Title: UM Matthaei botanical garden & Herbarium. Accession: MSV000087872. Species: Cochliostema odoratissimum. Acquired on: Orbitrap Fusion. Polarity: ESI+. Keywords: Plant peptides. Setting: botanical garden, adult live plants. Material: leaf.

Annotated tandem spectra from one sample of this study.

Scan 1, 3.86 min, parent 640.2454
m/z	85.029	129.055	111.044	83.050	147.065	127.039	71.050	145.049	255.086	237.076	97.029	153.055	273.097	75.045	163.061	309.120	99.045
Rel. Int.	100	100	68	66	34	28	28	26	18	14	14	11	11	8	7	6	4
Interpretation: C26H42NO17+; most likely C26H38O17 as [M+NH4]+. No structure assigned. Estimated probability 0.99.
Peaks: 309.120 = C12H21O9+ | 273.097 = C12H17O7+ | 255.086 = C12H15O6+ | 237.076 = C12H13O5+ | 163.061 = C6H11O5+ | 153.055 = C8H9O3+ | 147.065 = C6H11O4+ | 145.049 = C6H9O4+ | 129.055 = C6H9O3+ | 127.039 = C6H7O3+ | 111.044 = C6H7O2+ | 99.045 = C5H7O2+ | 97.029 = C5H5O2+ | 85.029 = C4H5O2+ | 83.050 = C5H7O+ | 75.045 = C3H7O2+ | 71.050 = C4H7O+

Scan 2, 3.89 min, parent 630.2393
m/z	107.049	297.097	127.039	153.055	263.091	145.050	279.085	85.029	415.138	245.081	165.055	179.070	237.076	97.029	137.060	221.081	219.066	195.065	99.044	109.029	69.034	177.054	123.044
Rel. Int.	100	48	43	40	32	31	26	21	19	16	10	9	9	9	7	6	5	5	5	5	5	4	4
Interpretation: C28H40NO15+; most likely C28H36O15 as [M+NH4]+. No structure assigned. Estimated probability 0.96.
Peaks: 297.097 = C14H17O7+ | 279.085 = C14H15O6+ | 263.091 = C14H15O5+ | 245.081 = C14H13O4+ | 237.076 = C12H13O5+ | 221.081 = C12H13O4+ | 219.066 = C12H11O4+ | 195.065 = C10H11O4+ | 179.070 = C10H11O3+ | 177.054 = C10H9O3+ | 165.055 = C9H9O3+ | 153.055 = C8H9O3+ | 145.050 = C6H9O4+ | 137.060 = C8H9O2+ | 127.039 = C6H7O3+ | 123.044 = C7H7O2+ | 109.029 = C6H5O2+ | 107.049 = C7H7O+ | 99.044 = C5H7O2+ | 97.029 = C5H5O2+ | 85.029 = C4H5O2+ | 69.034 = C4H5O+

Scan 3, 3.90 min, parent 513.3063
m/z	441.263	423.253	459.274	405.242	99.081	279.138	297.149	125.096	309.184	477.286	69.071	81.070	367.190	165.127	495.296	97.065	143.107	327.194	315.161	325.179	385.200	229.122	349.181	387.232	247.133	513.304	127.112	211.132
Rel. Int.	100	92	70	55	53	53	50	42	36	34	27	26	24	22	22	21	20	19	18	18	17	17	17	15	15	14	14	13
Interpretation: C27H45O9+; most likely C27H44O9 as [M+H]+. No structure assigned. Estimated probability 0.94.
Peaks: 513.304 = C27H45O9+ precursor | 495.296 = C27H43O8+ (loss of H2O) | 477.286 = C27H41O7+ (loss of 2 H2O) | 459.274 = C27H39O6+ (loss of 3 H2O) | 441.263 = C27H37O5+ (loss of H8O4) | 423.253 = C27H35O4+ (loss of H10O5) | 279.138 = C19H19O2+ | 247.133 = C15H19O3+ | 229.122 = C15H17O2+ | 211.132 = C12H19O3+ | 165.127 = C11H17O+ | 143.107 = C8H15O2+ | 127.112 = C8H15O+ | 125.096 = C8H13O+ | 99.081 = C6H11O+ | 97.065 = C6H9O+ | 81.070 = C6H9+ | 69.071 = C5H9+

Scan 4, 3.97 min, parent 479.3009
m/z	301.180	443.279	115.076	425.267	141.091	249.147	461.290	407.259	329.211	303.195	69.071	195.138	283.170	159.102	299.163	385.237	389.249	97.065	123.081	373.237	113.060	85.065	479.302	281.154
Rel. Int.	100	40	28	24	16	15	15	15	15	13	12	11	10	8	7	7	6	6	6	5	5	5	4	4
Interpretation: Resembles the [M+H-H2O]+ spectrum of a known compound (CC(CC(O)C(C)(O)C1CCC2(O)C3=CC(=O)C4CC(O)C(O)CC4(C)C3CCC12C)C(C)(O)CO, m/z 493.3160); the precursor differs by -CH2. That gives C27H43O7+. The scaffold is a hypothesis.
Peaks: 479.302 = C27H43O7+ precursor | 461.290 = C27H41O6+ (loss of H2O) | 443.279 = C27H39O5+ (loss of 2 H2O) | 425.267 = C27H37O4+ (loss of 3 H2O) | 407.259 = C27H35O3+ (loss of H8O4) | 385.237 = C24H33O4+ (loss of C3H10O3) | 329.211 = C21H29O3+ | 303.195 = C19H27O3+ | 301.180 = C19H25O3+ | 159.102 = C8H15O3+ | 141.091 = C8H13O2+ | 115.076 = C6H11O2+ | 69.071 = C5H9+

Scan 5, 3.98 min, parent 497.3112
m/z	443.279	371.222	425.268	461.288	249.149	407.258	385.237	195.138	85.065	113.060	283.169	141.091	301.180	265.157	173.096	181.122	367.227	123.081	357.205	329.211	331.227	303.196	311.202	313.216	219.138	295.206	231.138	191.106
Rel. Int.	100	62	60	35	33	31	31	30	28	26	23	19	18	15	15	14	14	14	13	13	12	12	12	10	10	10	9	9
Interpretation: The ion is C27H45O8+. Estimated probability 1.00.
Peaks: 461.288 = C27H41O6+ (loss of 2 H2O) | 443.279 = C27H39O5+ (loss of 3 H2O) | 425.268 = C27H37O4+ (loss of H8O4) | 407.258 = C27H35O3+ (loss of H10O5) | 385.237 = C24H33O4+ | 367.227 = C24H31O3+ | 331.227 = C21H31O3+ | 303.196 = C19H27O3+ | 249.149 = C15H21O3+ | 231.138 = C15H19O2+ | 219.138 = C14H19O2+ | 195.138 = C12H19O2+ | 191.106 = C12H15O2+ | 181.122 = C11H17O2+ | 173.096 = C12H13O+ | 141.091 = C8H13O2+ | 123.081 = C8H11O+ | 113.060 = C6H9O2+ | 85.065 = C5H9O+

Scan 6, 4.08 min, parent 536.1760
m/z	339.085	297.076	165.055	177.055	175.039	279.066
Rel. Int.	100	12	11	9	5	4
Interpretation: C25H30NO12+; most likely C25H26O12 as [M+NH4]+. No structure assigned. Estimated probability 0.96.
Peaks: 339.085 = C19H15O6+ | 297.076 = C17H13O5+ | 279.066 = C17H11O4+ | 177.055 = C10H9O3+ | 175.039 = C10H7O3+ | 165.055 = C9H9O3+

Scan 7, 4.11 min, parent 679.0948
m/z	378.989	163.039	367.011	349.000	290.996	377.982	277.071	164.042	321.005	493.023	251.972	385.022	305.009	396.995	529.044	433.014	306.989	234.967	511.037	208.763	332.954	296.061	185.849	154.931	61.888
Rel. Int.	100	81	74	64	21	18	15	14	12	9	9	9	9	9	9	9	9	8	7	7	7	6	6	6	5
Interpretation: Unassigned.

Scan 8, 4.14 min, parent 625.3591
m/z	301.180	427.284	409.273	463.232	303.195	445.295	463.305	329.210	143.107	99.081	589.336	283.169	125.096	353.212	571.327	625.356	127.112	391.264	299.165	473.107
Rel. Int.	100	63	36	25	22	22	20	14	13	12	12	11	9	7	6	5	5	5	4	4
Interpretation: [M+H-H2O]+ of C33H54O12; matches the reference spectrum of CC(C)(CCC(O)C(C)(O)C1CCC2(O)C3=CC(=O)C4CC(O)C(O)CC4(C)C3CCC12C)OC1OC(CO)C(O)C(O)C1O. Isomers are not excluded.
Peaks: 625.356 = C33H53O11+ precursor | 463.305 = C27H43O6+ | 445.295 = C27H41O5+ | 427.284 = C27H39O4+ | 329.210 = C21H29O3+ | 303.195 = C19H27O3+ | 301.180 = C19H25O3+ | 299.165 = C19H23O3+ | 283.169 = C19H23O2+ | 143.107 = C8H15O2+ | 127.112 = C8H15O+ | 125.096 = C8H13O+ | 99.081 = C6H11O+

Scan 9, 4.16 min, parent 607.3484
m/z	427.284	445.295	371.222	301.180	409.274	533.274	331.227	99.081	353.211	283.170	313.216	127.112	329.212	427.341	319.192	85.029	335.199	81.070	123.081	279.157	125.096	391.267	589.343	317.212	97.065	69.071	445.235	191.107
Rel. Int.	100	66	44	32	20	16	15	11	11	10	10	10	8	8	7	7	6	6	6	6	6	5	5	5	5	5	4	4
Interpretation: The ion is C33H51O10+. Estimated probability 1.00.
Peaks: 533.274 = C29H41O9+ (loss of C4H10O) | 445.295 = C27H41O5+ | 427.341 = C25H47O5+ | 427.284 = C27H39O4+ | 409.274 = C27H37O3+ | 391.267 = C20H39O7+ | 371.222 = C23H31O4+ | 353.211 = C23H29O3+ | 331.227 = C21H31O3+ | 329.212 = C21H29O3+ | 319.192 = C19H27O4+ | 317.212 = C20H29O3+ | 313.216 = C21H29O2+ | 301.180 = C19H25O3+ | 283.170 = C19H23O2+ | 191.107 = C12H15O2+ | 127.112 = C8H15O+ | 125.096 = C8H13O+ | 123.081 = C8H11O+ | 99.081 = C6H11O+ | 97.065 = C6H9O+ | 85.029 = C4H5O2+ | 81.070 = C6H9+ | 69.071 = C5H9+

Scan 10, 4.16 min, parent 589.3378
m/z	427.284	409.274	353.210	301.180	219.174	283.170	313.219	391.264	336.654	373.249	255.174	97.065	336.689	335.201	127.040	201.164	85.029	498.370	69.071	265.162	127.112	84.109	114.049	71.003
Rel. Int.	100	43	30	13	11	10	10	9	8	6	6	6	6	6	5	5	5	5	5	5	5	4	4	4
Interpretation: The ion is C33H49O9+. Estimated probability 0.99.
Candidates for C33H48O9 [M+H]+, with the chance of each: CC1=C(CCC(C)COC2OC(CO)C(O)C(O)C2O)OC2CC3C4CCC5=CC(=O)CCC5(C)C4CC(=O)C3(C)C12 0.21 | not listed 0.79
Peaks: 427.284 = C27H39O4+ | 409.274 = C27H37O3+ | 391.264 = C27H35O2+ | 353.210 = C23H29O3+ | 335.201 = C23H27O2+ | 301.180 = C19H25O3+ | 283.170 = C19H23O2+ | 255.174 = C18H23O+ | 219.174 = C15H23O+ | 201.164 = C15H21+ | 127.112 = C8H15O+ | 127.040 = C6H7O3+ | 97.065 = C6H9O+ | 85.029 = C4H5O2+

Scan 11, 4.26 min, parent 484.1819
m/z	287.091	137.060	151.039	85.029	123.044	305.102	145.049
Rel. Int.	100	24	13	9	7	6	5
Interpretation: C22H30NO11+; most likely C22H26O11 as [M+NH4]+. No structure assigned. Estimated probability 0.97.
Peaks: 305.102 = C16H17O6+ | 287.091 = C16H15O5+ | 151.039 = C8H7O3+ | 145.049 = C6H9O4+ | 137.060 = C8H9O2+ | 123.044 = C7H7O2+ | 85.029 = C4H5O2+

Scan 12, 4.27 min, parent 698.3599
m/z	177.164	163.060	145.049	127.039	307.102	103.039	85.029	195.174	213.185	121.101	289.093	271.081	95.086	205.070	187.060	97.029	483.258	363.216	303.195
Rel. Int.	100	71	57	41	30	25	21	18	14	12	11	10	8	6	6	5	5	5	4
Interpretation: C31H56NO16+; most likely C31H52O16 as [M+NH4]+. No structure assigned. Estimated probability 0.98.
Peaks: 363.216 = C21H31O5+ | 307.102 = C12H19O9+ | 303.195 = C19H27O3+ | 289.093 = C12H17O8+ | 271.081 = C12H15O7+ | 213.185 = C13H25O2+ | 205.070 = C8H13O6+ | 195.174 = C13H23O+ | 187.060 = C8H11O5+ | 177.164 = C13H21+ | 163.060 = C6H11O5+ | 145.049 = C6H9O4+ | 127.039 = C6H7O3+ | 121.101 = C9H13+ | 103.039 = C4H7O3+ | 97.029 = C5H5O2+ | 95.086 = C7H11+ | 85.029 = C4H5O2+

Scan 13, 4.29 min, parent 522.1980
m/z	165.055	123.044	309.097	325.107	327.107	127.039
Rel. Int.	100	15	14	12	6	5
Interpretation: C25H32NO11+; most likely C25H28O11 as [M+NH4]+. No structure assigned. Estimated probability 0.97.
Peaks: 327.107 = C15H19O8+ | 325.107 = C19H17O5+ | 309.097 = C15H17O7+ | 165.055 = C9H9O3+ | 127.039 = C6H7O3+ | 123.044 = C7H7O2+

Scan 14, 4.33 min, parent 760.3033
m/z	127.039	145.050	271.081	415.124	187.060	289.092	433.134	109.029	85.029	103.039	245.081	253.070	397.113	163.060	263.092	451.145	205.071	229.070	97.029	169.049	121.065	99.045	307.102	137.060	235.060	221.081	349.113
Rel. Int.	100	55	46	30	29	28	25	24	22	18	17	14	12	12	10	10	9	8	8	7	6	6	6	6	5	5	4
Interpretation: C34H50NO18+; most likely C34H46O18 as [M+NH4]+. No structure assigned. Estimated probability 0.97.
Peaks: 451.145 = C18H27O13+ | 433.134 = C18H25O12+ | 415.124 = C18H23O11+ | 397.113 = C18H21O10+ | 349.113 = C14H21O10+ | 307.102 = C12H19O9+ | 289.092 = C12H17O8+ | 271.081 = C12H15O7+ | 263.092 = C14H15O5+ | 253.070 = C12H13O6+ | 245.081 = C14H13O4+ | 235.060 = C12H11O5+ | 229.070 = C10H13O6+ | 221.081 = C12H13O4+ | 205.071 = C8H13O6+ | 187.060 = C8H11O5+ | 169.049 = C8H9O4+ | 163.060 = C6H11O5+ | 145.050 = C6H9O4+ | 137.060 = C8H9O2+ | 127.039 = C6H7O3+ | 121.065 = C8H9O+ | 109.029 = C6H5O2+ | 103.039 = C4H7O3+ | 99.045 = C5H7O2+ | 97.029 = C5H5O2+ | 85.029 = C4H5O2+

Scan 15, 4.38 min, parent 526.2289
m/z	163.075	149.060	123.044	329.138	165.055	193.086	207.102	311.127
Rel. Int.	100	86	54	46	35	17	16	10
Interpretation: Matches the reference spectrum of Hirsutanonol5-O-glucoside. Formula C25H32O11, ion [M+NH4]+, structure C(C(=O)CCc1ccc(O)c(O)c1)C(CCc1ccc(O)c(O)c1)OC1OC(CO)C(O)C(O)C1O. Stereochemistry is not determined.
Peaks: 329.138 = C19H21O5+ | 207.102 = C12H15O3+ | 193.086 = C11H13O3+ | 165.055 = C9H9O3+ | 163.075 = C10H11O2+ | 149.060 = C9H9O2+ | 123.044 = C7H7O2+

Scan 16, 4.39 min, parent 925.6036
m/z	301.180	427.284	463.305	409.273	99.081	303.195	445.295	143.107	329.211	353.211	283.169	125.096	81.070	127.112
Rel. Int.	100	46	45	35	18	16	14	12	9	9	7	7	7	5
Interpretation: The ion is C54H85O12+. Class: Steroids and steroid derivatives. Estimated probability 0.98.
Candidates for C27H42O6 [2M+H]+, with the chance of each: CC(C)(O)CCC(O)C(C)(O)C1CCC2C3=CC(=O)C4CC(O)C(O)CC4(C)C3=CCC21C 0.19 | shidasterone, CC1(C)CCC(C(C)(O)C2CCC3(O)C4=CC(=O)C5CC(O)C(O)CC5(C)C4CCC23C)O1 0.09 | CC(C)(O)CCC(O)C(C)(O)C1CCC2(O)C3=CC(=O)C4CC=C(O)CC4(C)C3CCC12C 0.07 | not listed 0.65
Peaks: 463.305 = C27H43O6+ | 445.295 = C27H41O5+ | 427.284 = C27H39O4+ | 409.273 = C27H37O3+ | 353.211 = C23H29O3+ | 329.211 = C21H29O3+ | 303.195 = C19H27O3+ | 301.180 = C19H25O3+ | 283.169 = C19H23O2+ | 143.107 = C8H15O2+ | 127.112 = C8H15O+ | 125.096 = C8H13O+ | 99.081 = C6H11O+ | 81.070 = C6H9+

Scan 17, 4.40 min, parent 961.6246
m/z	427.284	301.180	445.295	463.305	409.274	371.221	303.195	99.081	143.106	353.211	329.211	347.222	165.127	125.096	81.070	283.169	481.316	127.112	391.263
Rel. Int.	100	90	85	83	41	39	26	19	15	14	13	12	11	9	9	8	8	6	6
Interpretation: The ion is C54H89O14+. Class: Steroids and steroid derivatives. Estimated probability 1.00.
Peaks: 481.316 = C27H45O7+ | 463.305 = C27H43O6+ | 445.295 = C27H41O5+ | 427.284 = C27H39O4+ | 409.274 = C27H37O3+ | 391.263 = C27H35O2+ | 371.221 = C23H31O4+ | 353.211 = C23H29O3+ | 347.222 = C21H31O4+ | 329.211 = C21H29O3+ | 303.195 = C19H27O3+ | 301.180 = C19H25O3+ | 283.169 = C19H23O2+ | 165.127 = C11H17O+ | 143.106 = C8H15O2+ | 127.112 = C8H15O+ | 125.096 = C8H13O+ | 99.081 = C6H11O+ | 81.070 = C6H9+

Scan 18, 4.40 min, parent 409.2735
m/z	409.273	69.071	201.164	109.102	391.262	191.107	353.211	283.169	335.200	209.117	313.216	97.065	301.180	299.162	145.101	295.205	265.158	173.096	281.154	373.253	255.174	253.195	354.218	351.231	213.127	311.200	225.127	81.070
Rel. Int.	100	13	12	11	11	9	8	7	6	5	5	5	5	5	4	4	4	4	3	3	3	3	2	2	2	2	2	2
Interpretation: The ion is C27H37O3+. Estimated probability 0.99. Possibly an in-source product of 16.
Peaks: 409.273 = C27H37O3+ precursor | 391.262 = C27H35O2+ (loss of H2O) | 373.253 = C27H33O+ (loss of 2 H2O) | 354.218 = C23H30O3+• | 353.211 = C23H29O3+ (loss of C4H8) | 351.231 = C24H31O2+ (loss of C3H6O) | 335.200 = C23H27O2+ (loss of C4H10O) | 313.216 = C21H29O2+ (loss of C6H8O) | 311.200 = C21H27O2+ (loss of C6H10O) | 301.180 = C19H25O3+ | 295.205 = C21H27O+ | 283.169 = C19H23O2+ | 281.154 = C19H21O2+ | 265.158 = C19H21O+ | 255.174 = C18H23O+ | 253.195 = C19H25+ | 225.127 = C16H17O+ | 213.127 = C15H17O+ | 209.117 = C12H17O3+ | 201.164 = C15H21+ | 191.107 = C12H15O2+ | 173.096 = C12H13O+ | 145.101 = C11H13+ | 109.102 = C8H13+ | 97.065 = C6H9O+ | 81.070 = C6H9+ | 69.071 = C5H9+

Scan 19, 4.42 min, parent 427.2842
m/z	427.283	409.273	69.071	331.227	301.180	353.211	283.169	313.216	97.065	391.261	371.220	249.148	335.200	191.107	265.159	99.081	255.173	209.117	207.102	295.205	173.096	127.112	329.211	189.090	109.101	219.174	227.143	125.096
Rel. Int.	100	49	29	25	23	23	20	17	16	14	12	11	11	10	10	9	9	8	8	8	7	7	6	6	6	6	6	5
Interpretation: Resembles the [M+H-2H2O]+ spectrum of Ecdysterone (CC(C)(O)CCC(O)C(C)(O)C1CCC2(O)C3=C(CCC12C)C1(C)CC(O)C(O)CC1C(=O)C3, m/z 445.2949); the precursor differs by -H2O. Ion formula C27H39O4+. Treat the relationship as a lead only. Co-elutes with 16, which gives this ion as a fragment: possibly formed in the source.
Peaks: 427.283 = C27H39O4+ precursor | 409.273 = C27H37O3+ (loss of H2O) | 371.220 = C23H31O4+ (loss of C4H8) | 353.211 = C23H29O3+ (loss of C4H10O) | 331.227 = C21H31O3+ (loss of C6H8O) | 329.211 = C21H29O3+ (loss of C6H10O) | 313.216 = C21H29O2+ | 301.180 = C19H25O3+ | 295.205 = C21H27O+ | 283.169 = C19H23O2+ | 265.159 = C19H21O+ | 249.148 = C15H21O3+ | 191.107 = C12H15O2+ | 173.096 = C12H13O+ | 99.081 = C6H11O+ | 97.065 = C6H9O+ | 69.071 = C5H9+

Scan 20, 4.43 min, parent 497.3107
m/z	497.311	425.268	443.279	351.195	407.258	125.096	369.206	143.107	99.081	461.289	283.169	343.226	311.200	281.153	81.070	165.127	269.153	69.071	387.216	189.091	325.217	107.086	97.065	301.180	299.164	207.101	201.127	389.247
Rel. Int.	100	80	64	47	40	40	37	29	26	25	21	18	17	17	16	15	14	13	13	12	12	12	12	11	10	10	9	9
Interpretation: The ion is C27H45O8+. Estimated probability 0.99.
Peaks: 497.311 = C27H45O8+ precursor | 461.289 = C27H41O6+ (loss of 2 H2O) | 443.279 = C27H39O5+ (loss of 3 H2O) | 425.268 = C27H37O4+ (loss of H8O4) | 407.258 = C27H35O3+ (loss of H10O5) | 269.153 = C18H21O2+ | 207.101 = C12H15O3+ | 201.127 = C14H17O+ | 189.091 = C12H13O2+ | 165.127 = C11H17O+ | 143.107 = C8H15O2+ | 125.096 = C8H13O+ | 107.086 = C8H11+ | 99.081 = C6H11O+ | 97.065 = C6H9O+ | 81.070 = C6H9+ | 69.071 = C5H9+
